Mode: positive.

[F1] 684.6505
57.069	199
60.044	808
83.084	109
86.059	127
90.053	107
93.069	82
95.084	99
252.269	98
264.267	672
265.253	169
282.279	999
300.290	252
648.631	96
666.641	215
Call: Ion formula C42H86NO5+; adduct and structure open. Class: Sphingolipids. Estimated probability 1.00. Retention 677 s.
Peak formulas, by exact mass: 57.069 C4H9+; 60.044 C2H6NO+; 86.059 C4H8NO+; 93.069 C7H9+; 252.269 C17H34N+; 264.267 C18H34N+; 265.253 C18H33O+; 282.279 C18H36NO+; 300.290 C18H38NO2+; 666.641 C42H84NO4+

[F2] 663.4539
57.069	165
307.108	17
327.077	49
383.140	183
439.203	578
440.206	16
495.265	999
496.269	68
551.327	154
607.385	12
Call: Ion formula C42H64O4P+; adduct and structure open. Estimated probability 0.94. Retention 665 s.
Peak formulas, by exact mass: 57.069 C4H9+; 327.077 C18H16O4P+; 383.140 C22H24O4P+; 439.203 C26H32O4P+; 495.265 C30H40O4P+; 551.327 C34H48O4P+

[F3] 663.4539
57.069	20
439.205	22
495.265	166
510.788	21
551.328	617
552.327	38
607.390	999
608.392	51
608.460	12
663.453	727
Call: C42H63O4P, [M+H]+: Tris(2,4-di-tert-butylphenyl)phosphate or an isomer (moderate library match). CC(C)(C)c1ccc(OP(=O)(Oc2ccc(C(C)(C)C)cc2C(C)(C)C)Oc2ccc(C(C)(C)C)cc2C(C)(C)C)c(C(C)(C)C)c1. Retention 667 s.
Peak formulas, by exact mass: 495.265 C30H40O4P+; 551.328 C34H48O4P+; 607.390 C38H56O4P+; 663.453 precursor

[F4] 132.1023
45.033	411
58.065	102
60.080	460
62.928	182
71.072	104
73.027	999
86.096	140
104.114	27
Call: Ion formula C6H14NO2+; adduct and structure open. Estimated probability 1.00. Retention 801 s.
Peak formulas, by exact mass: 45.033 C2H5O+; 58.065 C3H8N+; 60.080 C3H10N+; 73.027 C3H5O2+; 86.096 C5H12N+
Possible structures for C6H14NO2 [M]+ (probability): 2-formyloxyethyl(trimethyl)azanium, C[N+](C)(C)CCOC=O 26%; something else 74%

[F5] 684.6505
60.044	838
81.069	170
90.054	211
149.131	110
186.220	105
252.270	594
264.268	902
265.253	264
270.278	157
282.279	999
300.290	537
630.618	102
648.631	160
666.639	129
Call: Ion formula C42H86NO5+; adduct and structure open. Estimated probability 1.00. Retention 676 s.
Peak formulas, by exact mass: 60.044 C2H6NO+; 81.069 C6H9+; 90.054 C3H8NO2+; 149.131 C11H17+; 186.220 C12H28N+; 264.268 C18H34N+; 265.253 C18H33O+; 270.278 C17H36NO+; 282.279 C18H36NO+; 300.290 C18H38NO2+; 630.618 C42H80NO2+; 666.639 C42H84NO4+

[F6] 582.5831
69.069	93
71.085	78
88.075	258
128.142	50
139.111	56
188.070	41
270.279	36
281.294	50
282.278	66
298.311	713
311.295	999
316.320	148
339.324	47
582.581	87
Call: Ion formula C37H76NO3+; adduct and structure open. Estimated probability 0.95. Retention 647 s.
Peak formulas, by exact mass: 69.069 C5H9+; 71.085 C5H11+; 88.075 C4H10NO+; 128.142 C8H18N+; 139.111 C9H15O+; 282.278 C18H36NO+; 298.311 C19H40NO+; 311.295 C20H39O2+; 316.320 C19H42NO2+; 339.324 C22H43O2+; 582.581 precursor

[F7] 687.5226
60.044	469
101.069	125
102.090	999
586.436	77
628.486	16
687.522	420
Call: Unassigned. Retention 648 s.

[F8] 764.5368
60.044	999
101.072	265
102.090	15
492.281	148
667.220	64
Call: Not annotated. Retention 683 s.

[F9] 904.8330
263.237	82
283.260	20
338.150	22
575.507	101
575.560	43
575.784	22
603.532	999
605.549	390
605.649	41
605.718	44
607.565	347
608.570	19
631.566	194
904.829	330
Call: triacylglycerol; TG 54:2; C57H106O6; [M+NH4]+. Retention 660 s.
Peak formulas, by exact mass: 263.237 C18H31O+; 603.532 C39H71O4+; 605.549 C39H73O4+; 607.565 C39H75O4+; 631.566 C41H75O4+; 904.829 precursor

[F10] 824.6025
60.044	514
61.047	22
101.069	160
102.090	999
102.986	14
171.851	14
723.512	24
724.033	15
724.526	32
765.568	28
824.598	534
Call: Unassigned. Retention 675 s.

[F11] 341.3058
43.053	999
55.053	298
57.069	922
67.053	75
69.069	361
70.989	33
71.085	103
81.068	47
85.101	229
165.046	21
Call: Ion formula C21H41O3+; adduct and structure open. Estimated probability 1.00. Retention 657 s.
Peak formulas, by exact mass: 43.053 C3H7+; 55.053 C4H7+; 57.069 C4H9+; 69.069 C5H9+; 71.085 C5H11+; 85.101 C6H13+

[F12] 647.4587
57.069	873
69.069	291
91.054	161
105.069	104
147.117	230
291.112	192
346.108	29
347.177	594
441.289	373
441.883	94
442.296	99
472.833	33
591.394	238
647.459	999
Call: C42H64O3P+; most likely C42H63O3P as [M+H]+. No structure assigned. Estimated probability 0.93. Retention 691 s.
Peak formulas, by exact mass: 57.069 C4H9+; 69.069 C5H9+; 91.054 C7H7+; 105.069 C8H9+; 147.117 C11H15+; 291.112 C16H20O3P+; 591.394 C38H56O3P+; 647.459 precursor
Possible structures for C42H63O3P [M+H]+ (probability): Irgafos 168, CC(C)(C)c1ccc(OP(Oc2ccc(C(C)(C)C)cc2C(C)(C)C)Oc2ccc(C(C)(C)C)cc2C(C)(C)C)c(C(C)(C)C)c1 30%; tris(3,5-ditert-butylphenyl) phosphite, CC(C)(C)c1cc(OP(Oc2cc(C(C)(C)C)cc(C(C)(C)C)c2)Oc2cc(C(C)(C)C)cc(C(C)(C)C)c2)cc(C(C)(C)C)c1 5%; something else 65%

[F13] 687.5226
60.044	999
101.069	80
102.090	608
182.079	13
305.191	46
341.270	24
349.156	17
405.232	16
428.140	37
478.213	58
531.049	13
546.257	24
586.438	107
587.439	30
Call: Unassigned. Retention 653 s.

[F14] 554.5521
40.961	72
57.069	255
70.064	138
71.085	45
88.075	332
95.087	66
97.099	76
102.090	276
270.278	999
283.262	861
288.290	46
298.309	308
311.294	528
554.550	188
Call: Ion formula C35H72NO3+; adduct and structure open. Estimated probability 0.99. Retention 643 s.
Peak formulas, by exact mass: 57.069 C4H9+; 71.085 C5H11+; 270.278 C17H36NO+; 283.262 C18H35O2+; 288.290 C17H38NO2+; 298.309 C19H40NO+; 311.294 C20H39O2+; 554.550 precursor

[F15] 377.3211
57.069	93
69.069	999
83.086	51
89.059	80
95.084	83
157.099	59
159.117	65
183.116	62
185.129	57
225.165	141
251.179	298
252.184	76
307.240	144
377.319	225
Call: Ion formula C28H41+; adduct and structure open. Class: Steroids and steroid derivatives. Estimated probability 1.00. Retention 658 s.
Peak formulas, by exact mass: 57.069 C4H9+; 69.069 C5H9+; 83.086 C6H11+; 159.117 C12H15+; 183.116 C14H15+; 251.179 C19H23+; 307.240 C23H31+; 377.319 precursor

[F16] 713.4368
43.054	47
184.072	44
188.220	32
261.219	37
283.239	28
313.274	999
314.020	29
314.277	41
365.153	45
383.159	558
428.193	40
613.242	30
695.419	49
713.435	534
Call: No annotation. Retention 647 s.

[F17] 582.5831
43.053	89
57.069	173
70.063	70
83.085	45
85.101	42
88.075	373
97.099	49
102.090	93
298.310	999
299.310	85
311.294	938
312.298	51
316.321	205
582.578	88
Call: Ion formula C37H76NO3+; adduct and structure open. Estimated probability 0.98. Retention 645 s.
Peak formulas, by exact mass: 43.053 C3H7+; 57.069 C4H9+; 83.085 C6H11+; 85.101 C6H13+; 298.310 C19H40NO+; 311.294 C20H39O2+; 316.321 C19H42NO2+; 582.578 precursor

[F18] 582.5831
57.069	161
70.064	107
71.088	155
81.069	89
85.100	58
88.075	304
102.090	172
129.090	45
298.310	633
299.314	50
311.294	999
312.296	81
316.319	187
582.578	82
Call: Ion formula C37H76NO3+; adduct and structure open. Estimated probability 0.98. Retention 650 s.
Peak formulas, by exact mass: 57.069 C4H9+; 81.069 C6H9+; 85.100 C6H13+; 129.090 C7H13O2+; 298.310 C19H40NO+; 311.294 C20H39O2+; 316.319 C19H42NO2+; 582.578 precursor

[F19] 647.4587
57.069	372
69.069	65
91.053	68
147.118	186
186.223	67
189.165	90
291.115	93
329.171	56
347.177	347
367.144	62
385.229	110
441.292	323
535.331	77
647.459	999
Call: C42H64O3P+; most likely C42H63O3P as [M+H]+. No structure assigned. Class: Benzene and substituted derivatives. Estimated probability 0.92. Retention 686 s.
Peak formulas, by exact mass: 57.069 C4H9+; 69.069 C5H9+; 367.144 C22H24O3P+; 535.331 C34H48O3P+; 647.459 precursor
Possible structures for C42H63O3P [M+H]+ (probability): Irgafos 168, CC(C)(C)c1ccc(OP(Oc2ccc(C(C)(C)C)cc2C(C)(C)C)Oc2ccc(C(C)(C)C)cc2C(C)(C)C)c(C(C)(C)C)c1 30%; tris(3,5-ditert-butylphenyl) phosphite, CC(C)(C)c1cc(OP(Oc2cc(C(C)(C)C)cc(C(C)(C)C)c2)Oc2cc(C(C)(C)C)cc(C(C)(C)C)c2)cc(C(C)(C)C)c1 5%; something else 65%

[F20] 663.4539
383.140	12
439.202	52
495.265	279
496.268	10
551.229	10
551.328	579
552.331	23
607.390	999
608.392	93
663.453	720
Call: Formula C42H63O4P, ion [M+H]+. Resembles Tris(2,4-di-tert-butylphenyl)phosphate (CC(C)(C)c1ccc(OP(=O)(Oc2ccc(C(C)(C)C)cc2C(C)(C)C)Oc2ccc(C(C)(C)C)cc2C(C)(C)C)c(C(C)(C)C)c1) but not peak for peak; possibly an isomer. Retention 665 s.
Peak formulas, by exact mass: 383.140 C22H24O4P+; 439.202 C26H32O4P+; 495.265 C30H40O4P+; 551.328 C34H48O4P+; 607.390 C38H56O4P+; 663.453 precursor

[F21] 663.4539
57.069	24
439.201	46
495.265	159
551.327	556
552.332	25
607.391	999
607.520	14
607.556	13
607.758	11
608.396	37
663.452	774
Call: Tentative: Tris(2,4-di-tert-butylphenyl)phosphate (C42H63O4P, [M+H]+), CC(C)(C)c1ccc(OP(=O)(Oc2ccc(C(C)(C)C)cc2C(C)(C)C)Oc2ccc(C(C)(C)C)cc2C(C)(C)C)c(C(C)(C)C)c1, or a close isomer. Retention 672 s.
Peak formulas, by exact mass: 439.201 C26H32O4P+; 495.265 C30H40O4P+; 551.327 C34H48O4P+; 607.391 C38H56O4P+; 663.452 precursor

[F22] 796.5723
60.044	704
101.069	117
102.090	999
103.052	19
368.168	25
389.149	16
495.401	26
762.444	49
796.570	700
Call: No confident match or formula. Retention 659 s.

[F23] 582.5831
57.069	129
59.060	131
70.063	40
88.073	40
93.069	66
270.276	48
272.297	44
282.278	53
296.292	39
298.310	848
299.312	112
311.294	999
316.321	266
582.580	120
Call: Ion formula C37H76NO3+; adduct and structure open. Estimated probability 0.95. Retention 652 s.
Peak formulas, by exact mass: 57.069 C4H9+; 93.069 C7H9+; 282.278 C18H36NO+; 298.310 C19H40NO+; 311.294 C20H39O2+; 316.321 C19H42NO2+; 582.580 precursor

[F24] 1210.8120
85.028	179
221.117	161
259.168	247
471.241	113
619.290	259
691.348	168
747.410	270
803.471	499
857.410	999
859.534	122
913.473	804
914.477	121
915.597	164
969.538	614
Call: No confident match or formula. Retention 661 s.

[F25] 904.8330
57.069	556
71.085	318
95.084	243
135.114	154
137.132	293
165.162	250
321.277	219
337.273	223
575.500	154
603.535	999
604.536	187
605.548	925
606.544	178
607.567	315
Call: triacylglycerol; TG 54:2; C57H106O6; [M+NH4]+. Retention 660 s.
Peak formulas, by exact mass: 57.069 C4H9+; 71.085 C5H11+; 137.132 C10H17+; 321.277 C21H37O2+; 337.273 C21H37O3+; 575.500 C37H67O4+; 603.535 C39H71O4+; 605.548 C39H73O4+; 606.544 C38H72NO4+; 607.567 C39H75O4+

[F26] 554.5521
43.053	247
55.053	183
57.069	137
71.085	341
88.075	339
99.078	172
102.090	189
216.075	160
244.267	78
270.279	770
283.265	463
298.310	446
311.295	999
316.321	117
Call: Ion formula C35H72NO3+; adduct and structure open. Estimated probability 0.99. Retention 648 s.
Peak formulas, by exact mass: 43.053 C3H7+; 55.053 C4H7+; 57.069 C4H9+; 71.085 C5H11+; 270.279 C17H36NO+; 298.310 C19H40NO+; 311.295 C20H39O2+; 316.321 C19H42NO2+

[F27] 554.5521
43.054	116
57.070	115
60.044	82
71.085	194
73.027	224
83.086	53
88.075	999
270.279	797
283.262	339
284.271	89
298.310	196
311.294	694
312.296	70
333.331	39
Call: Ion formula C35H72NO3+; adduct and structure open. Estimated probability 0.99. Retention 651 s.
Peak formulas, by exact mass: 43.054 C3H7+; 57.070 C4H9+; 71.085 C5H11+; 73.027 C3H5O2+; 83.086 C6H11+; 270.279 C17H36NO+; 283.262 C18H35O2+; 298.310 C19H40NO+; 311.294 C20H39O2+

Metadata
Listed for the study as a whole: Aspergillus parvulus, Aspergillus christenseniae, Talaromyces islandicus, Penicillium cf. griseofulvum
Instrument: 6545 Q-TOF LC/MS
Dataset: Production of fungal quinones - problems and prospects MS data
Repository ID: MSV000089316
